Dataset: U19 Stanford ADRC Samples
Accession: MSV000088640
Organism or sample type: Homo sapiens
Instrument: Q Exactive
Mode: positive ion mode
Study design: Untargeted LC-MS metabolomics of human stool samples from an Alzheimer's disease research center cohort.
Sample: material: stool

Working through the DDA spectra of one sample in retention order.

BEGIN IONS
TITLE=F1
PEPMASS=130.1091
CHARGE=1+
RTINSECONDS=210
56.050 1
60.056 100
69.070 2
70.065 2
71.061 29 C3H7N2+ (loss of CH5N3)
72.045 2
72.064 1
72.081 3
74.024 2
74.097 2
84.045 5
84.081 23
85.051 20
85.084 1
86.060 2
86.097 46
87.004 1
88.087 17 C3H10N3+ (loss of CH2N2)
88.953 4
102.022 1
112.076 2
113.082 8 C4H9N4+ (loss of NH3)
113.964 2
114.092 9
121.966 1
130.109 68 C4H12N5+ (precursor)
END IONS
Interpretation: Likely formula C4H11N5 ([M+H]+, ion C4H12N5+). Class: Organonitrogen compounds. Estimated probability 0.98.

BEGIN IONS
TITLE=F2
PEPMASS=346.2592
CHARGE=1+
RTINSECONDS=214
71.049 13 C4H7O+
81.070 11 C6H9+
85.065 12 C5H9O+
93.070 13 C7H9+
95.086 13 C7H11+
99.044 16 C5H7O2+
105.070 15 C8H9+
107.086 31 C8H11+
109.101 20 C8H13+
121.102 11 C9H13+
123.081 26 C8H11O+
125.096 54 C8H13O+
127.076 11 C7H11O2+
127.112 42 C8H15O+
133.101 15 C10H13+
141.091 21 C8H13O2+
151.112 20 C10H15O+
155.107 41 C9H15O2+
165.127 13 C11H17O+
169.123 12 C10H17O2+
175.148 23 C13H19+
189.128 16 C13H17O+
193.159 48
211.170 59 C13H23O2+
275.201 45 C18H27O2+ (loss of H9NO3)
293.211 64 C18H29O3+ (loss of 2 H2O + NH3)
311.222 100 C18H31O4+ (loss of H2O + NH3)
312.225 21
END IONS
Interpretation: Likely formula C18H32O5 ([M+NH4]+, ion C18H36NO5+). Estimated probability 0.92.

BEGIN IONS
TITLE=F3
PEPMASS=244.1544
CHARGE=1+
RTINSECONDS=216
67.055 8 C5H7+
71.049 12 C4H7O+
81.070 11 C6H9+
83.086 6 C6H11+
85.065 10 C5H9O+
86.096 14
93.070 10 C7H9+
95.086 19 C7H11+
99.044 7 C5H7O2+
99.081 7 C6H11O+
100.112 7
101.060 17 C5H9O2+
107.086 10 C8H11+
109.065 13 C7H9O+
109.101 13 C8H13+
119.086 7 C9H11+
121.102 11 C9H13+
125.096 7 C8H13O+
126.128 10
135.117 17 C10H15+
145.101 11 C11H13+ (loss of CH9NO4)
163.112 33 C11H15O+ (loss of CH7NO3)
169.086 10 C9H13O3+ (loss of C3H9NO)
181.123 10 C11H17O2+ (loss of CH5NO2)
209.117 16 C12H17O3+ (loss of H2O + NH3)
227.128 100 C12H19O4+ (loss of NH3)
227.201 10
228.131 12
END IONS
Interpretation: Ion formula C12H22NO4+; adduct and structure open. Estimated probability 1.00.

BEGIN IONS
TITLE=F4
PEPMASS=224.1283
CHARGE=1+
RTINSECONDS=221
58.066 13 C3H8N+
60.081 7 C3H10N+
79.054 9 C6H7+
91.054 5 C7H7+
93.070 34 C7H9+
95.049 3 C6H7O+
95.086 6 C7H11+
99.044 5 C5H7O2+
107.086 4 C8H11+
109.101 4 C8H13+
113.964 14
119.049 6 C8H7O+
121.065 21 C8H9O+
121.101 5 C9H13+
123.080 5 C8H11O+
137.097 4 C9H13O+ (loss of C3H5NO2)
141.959 15
149.096 5 C10H13O+ (loss of C2H5NO2)
155.975 4
159.969 7
165.055 44 C9H9O3+ (loss of C3H9N)
166.059 5
166.123 4 C10H16NO+ (loss of C2H2O2)
195.118 5
200.973 4
207.102 4 C12H15O3+ (loss of NH3)
207.138 9
224.128 100 C12H18NO3+ (precursor)
END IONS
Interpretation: Ion formula C12H18NO3+; adduct and structure open. Estimated probability 1.00.

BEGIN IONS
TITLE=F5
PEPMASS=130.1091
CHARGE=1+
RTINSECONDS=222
56.050 1
60.056 100
61.059 2
62.929 1
67.055 1
69.070 1
70.066 2
71.061 31 C3H7N2+ (loss of CH5N3)
72.045 1
72.081 3
74.024 2
74.097 2
84.045 7
84.081 24
85.051 21
85.084 1
86.060 1
86.097 42
87.004 2
88.087 19 C3H10N3+ (loss of CH2N2)
88.953 6
97.008 1
112.076 2
113.082 10 C4H9N4+ (loss of NH3)
113.964 1
114.092 8
121.967 1
130.109 74 C4H12N5+ (precursor)
END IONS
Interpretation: Likely formula C4H11N5 ([M+H]+, ion C4H12N5+). Class: Organonitrogen compounds. Estimated probability 0.98.

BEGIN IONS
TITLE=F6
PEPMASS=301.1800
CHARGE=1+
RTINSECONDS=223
81.070 25 C6H9+
86.097 18
89.023 23 C3H5O3+
93.070 15 C7H9+
95.086 18 C7H11+
97.065 14 C6H9O+
99.044 20 C5H7O2+
107.086 20 C8H11+
109.065 15 C7H9O+
109.101 19 C8H13+
111.081 18 C7H11O+
121.101 14 C9H13+
157.101 18 C12H13+
159.117 16 C12H15+
169.086 16 C9H13O3+
169.101 14 C13H13+
180.102 45
197.133 74 C15H17+
199.149 29 C15H19+
213.164 59 C16H21+ (loss of C3H4O3)
223.148 100 C17H19+ (loss of C2H6O3)
224.152 25
247.149 34 C19H19+ (loss of 3 H2O)
249.148 27 C15H21O3+ (loss of C4H4)
261.108 17
265.159 17 C19H21O+ (loss of 2 H2O)
267.160 22
285.170 14
END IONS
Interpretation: Formula only (level 4): ion C19H25O3+; adduct uncertain.

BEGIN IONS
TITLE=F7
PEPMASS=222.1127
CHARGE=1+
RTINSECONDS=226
55.018 8 C3H3O+
58.066 49 C3H8N+
60.081 5 C3H10N+
73.029 3 C3H5O2+
79.055 4 C6H7+
91.054 19 C7H7+
93.070 20 C7H9+
95.086 4 C7H11+
113.964 9
119.049 53 C8H7O+
120.053 4
121.065 10 C8H9O+
123.081 7 C8H11O+ (loss of C4H5NO2)
135.044 18 C8H7O2+ (loss of C4H9NO)
140.962 3
141.959 11
149.060 4 C9H9O2+ (loss of C3H7NO)
155.975 5
159.969 6
163.039 26 C9H7O3+ (loss of C3H9N)
163.112 19 C11H15O+ (loss of CHNO2)
165.055 20 C9H9O3+ (loss of C3H7N)
177.055 4 C10H9O3+ (loss of C2H7N)
178.123 43 C11H16NO+ (loss of CO2)
179.126 5
200.973 4
205.050 18
222.113 100 C12H16NO3+ (precursor)
END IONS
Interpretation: Ion formula C12H16NO3+; adduct and structure open. Estimated probability 1.00.

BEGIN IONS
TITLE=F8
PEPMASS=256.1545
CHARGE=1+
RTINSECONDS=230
59.050 4
105.034 42 C7H5O+
106.037 4
163.076 100 C10H11O2+ (loss of C3H11NO2)
164.079 11
239.128 1
END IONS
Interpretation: Likely formula C13H18O4 ([M+NH4]+, ion C13H22NO4+). Class: Benzene and substituted derivatives. Estimated probability 0.99.
Ranked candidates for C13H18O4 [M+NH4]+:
  1-(1-hydroxypropan-2-yloxy)propan-2-yl benzoate, CC(CO)OCC(C)OC(=O)c1ccccc1 0.13
  1-(2-hydroxypropoxy)propan-2-yl benzoate, CC(O)COCC(C)OC(=O)c1ccccc1 0.10
  2-(2-hydroxypropoxy)propyl benzoate, CC(O)COC(C)COC(=O)c1ccccc1 0.08
  2-(1-hydroxypropan-2-yloxy)propyl benzoate, CC(CO)OC(C)COC(=O)c1ccccc1 0.05
  none of these 0.64
